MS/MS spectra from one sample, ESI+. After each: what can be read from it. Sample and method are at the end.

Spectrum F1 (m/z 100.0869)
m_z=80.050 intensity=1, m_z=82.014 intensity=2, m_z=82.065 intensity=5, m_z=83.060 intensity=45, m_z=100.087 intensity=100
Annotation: Ion C4H10N3+, likely [M+H]+ of C4H9N3; structure open. RT 0.3 min.
Fragment ions: 100.087 = precursor | 83.060 = C4H7N2+

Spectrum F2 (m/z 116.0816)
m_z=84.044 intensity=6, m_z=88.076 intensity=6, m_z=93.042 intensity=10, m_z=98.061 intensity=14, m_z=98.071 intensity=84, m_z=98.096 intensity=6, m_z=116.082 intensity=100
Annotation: Ion C4H10N3O+, likely [M+H]+ of C4H9N3O; structure open. RT 0.3 min.
Fragment ions: 116.082 = precursor | 98.071 = C4H8N3+

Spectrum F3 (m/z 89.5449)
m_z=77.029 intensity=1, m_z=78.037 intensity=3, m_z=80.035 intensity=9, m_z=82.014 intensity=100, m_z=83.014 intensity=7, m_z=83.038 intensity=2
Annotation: Unknown. RT 0.4 min.

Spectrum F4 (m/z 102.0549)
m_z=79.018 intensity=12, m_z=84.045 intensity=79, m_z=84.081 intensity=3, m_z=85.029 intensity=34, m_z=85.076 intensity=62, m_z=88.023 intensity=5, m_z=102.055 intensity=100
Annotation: Ion C4H8NO2+, likely [M+H]+ of C4H7NO2; structure open. RT 0.4 min.
Fragment ions: 102.055 = precursor | 85.029 = C4H5O2+ | 84.045 = C4H6NO+
Candidates, with the chance of each: 0.08 4-aminobut-2-enoic acid, NCC=CC(=O)O as [M+H]+ | 0.06 .gamma.-Amino-.beta.-hydroxybutyric acid, NCC(O)CC(=O)O as [M+H-H2O]+ | 0.04 2-aminocyclopropane-1-carboxylic acid, NC1CC1C(=O)O as [M+H]+ | 0.82 none of these

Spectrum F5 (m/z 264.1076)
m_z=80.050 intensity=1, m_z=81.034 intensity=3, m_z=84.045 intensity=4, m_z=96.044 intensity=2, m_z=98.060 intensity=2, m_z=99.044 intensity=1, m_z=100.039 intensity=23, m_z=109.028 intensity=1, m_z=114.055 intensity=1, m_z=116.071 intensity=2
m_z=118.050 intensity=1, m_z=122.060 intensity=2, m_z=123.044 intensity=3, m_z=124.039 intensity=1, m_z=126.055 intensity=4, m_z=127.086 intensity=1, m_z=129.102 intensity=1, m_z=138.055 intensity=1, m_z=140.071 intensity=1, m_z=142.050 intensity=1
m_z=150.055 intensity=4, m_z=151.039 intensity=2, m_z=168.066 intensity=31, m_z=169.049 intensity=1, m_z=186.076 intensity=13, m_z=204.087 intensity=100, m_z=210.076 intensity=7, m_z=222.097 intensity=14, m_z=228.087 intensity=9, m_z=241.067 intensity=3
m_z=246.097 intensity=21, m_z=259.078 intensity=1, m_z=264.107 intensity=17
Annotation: Composition C10H18NO7+; not identified further. RT 0.4 min.
Fragment ions: 264.107 = precursor | 246.097 = C10H16NO6+ | 228.087 = C10H14NO5+ | 222.097 = C8H16NO6+ | 210.076 = C10H12NO4+ | 204.087 = C8H14NO5+ | 186.076 = C8H12NO4+ | 168.066 = C8H10NO3+ | 150.055 = C8H8NO2+ | 126.055 = C6H8NO2+ | 100.039 = C4H6NO2+ | 84.045 = C4H6NO+

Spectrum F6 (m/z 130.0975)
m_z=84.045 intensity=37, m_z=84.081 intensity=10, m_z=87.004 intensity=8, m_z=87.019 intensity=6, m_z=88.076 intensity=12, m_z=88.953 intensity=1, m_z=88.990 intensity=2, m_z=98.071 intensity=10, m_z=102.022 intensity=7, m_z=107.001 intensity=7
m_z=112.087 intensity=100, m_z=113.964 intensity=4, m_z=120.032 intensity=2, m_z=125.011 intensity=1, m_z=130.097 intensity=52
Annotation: Composition C5H12N3O+; not identified further. RT 0.4 min.
Fragment ions: 130.097 = precursor | 112.087 = C5H10N3+ | 98.071 = C4H8N3+ | 88.076 = C4H10NO+ | 84.045 = C4H6NO+
Candidates for C5H11N3O [M+H]+, with the chance of each: 0.06 2-hydroxypyrrolidine-1-carboximidamide, N=C(N)N1CCCC1O | 0.05 4-guanidinobutanal, N=C(N)NCCCC=O | 0.89 none of these

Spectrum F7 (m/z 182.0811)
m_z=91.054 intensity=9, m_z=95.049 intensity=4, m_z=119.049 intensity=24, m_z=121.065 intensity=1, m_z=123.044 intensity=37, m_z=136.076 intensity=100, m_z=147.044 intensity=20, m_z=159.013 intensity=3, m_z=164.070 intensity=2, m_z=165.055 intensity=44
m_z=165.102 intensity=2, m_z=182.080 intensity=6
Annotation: Tyrosine, C9H11NO3, [M+H]+, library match (level 2). SMILES NC(Cc1ccc(O)cc1)C(=O)O Stereochemistry is not determined. Class: Carboxylic acids and derivatives. RT 0.4 min.
Fragment ions: 182.080 = precursor | 165.055 = C9H9O3+ | 147.044 = C9H7O2+ | 136.076 = C8H10NO+ | 123.044 = C7H7O2+ | 121.065 = C8H9O+ | 119.049 = C8H7O+ | 95.049 = C6H7O+ | 91.054 = C7H7+

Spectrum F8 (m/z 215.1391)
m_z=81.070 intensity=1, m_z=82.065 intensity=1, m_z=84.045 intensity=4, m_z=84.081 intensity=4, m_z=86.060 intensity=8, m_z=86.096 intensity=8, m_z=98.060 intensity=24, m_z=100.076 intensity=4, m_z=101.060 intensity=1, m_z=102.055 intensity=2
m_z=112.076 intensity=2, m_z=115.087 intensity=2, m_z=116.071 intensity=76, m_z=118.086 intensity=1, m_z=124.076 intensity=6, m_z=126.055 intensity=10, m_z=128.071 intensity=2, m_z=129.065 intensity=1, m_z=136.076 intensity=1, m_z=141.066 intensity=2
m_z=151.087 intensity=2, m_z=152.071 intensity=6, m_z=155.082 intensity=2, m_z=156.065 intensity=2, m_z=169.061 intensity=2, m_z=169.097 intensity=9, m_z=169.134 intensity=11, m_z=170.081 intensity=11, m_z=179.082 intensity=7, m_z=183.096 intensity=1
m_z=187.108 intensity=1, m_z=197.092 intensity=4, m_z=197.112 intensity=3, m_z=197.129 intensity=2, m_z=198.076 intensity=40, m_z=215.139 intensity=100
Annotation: Ion C10H19N2O3+, likely [M+H]+ of C10H18N2O3; structure open. Likely class: Carboxylic acids and derivatives. RT 0.4 min.
Fragment ions: 215.139 = precursor | 170.081 = C8H12NO3+ | 169.134 = C9H17N2O+ | 169.097 = C8H13N2O2+ | 152.071 = C8H10NO2+ | 126.055 = C6H8NO2+ | 124.076 = C7H10NO+ | 116.071 = C5H10NO2+ | 100.076 = C5H10NO+ | 98.060 = C5H8NO+ | 86.096 = C5H12N+ | 86.060 = C4H8NO+ | 84.081 = C5H10N+ | 84.045 = C4H6NO+

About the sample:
Species: Homo sapiens
Mass spectrometer: Q Exactive
Method: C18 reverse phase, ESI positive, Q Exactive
Extract: methanol-water (1:1)
Clinical group: no disease reported
Material: tooth powder
Title: phase2 1000 teeth
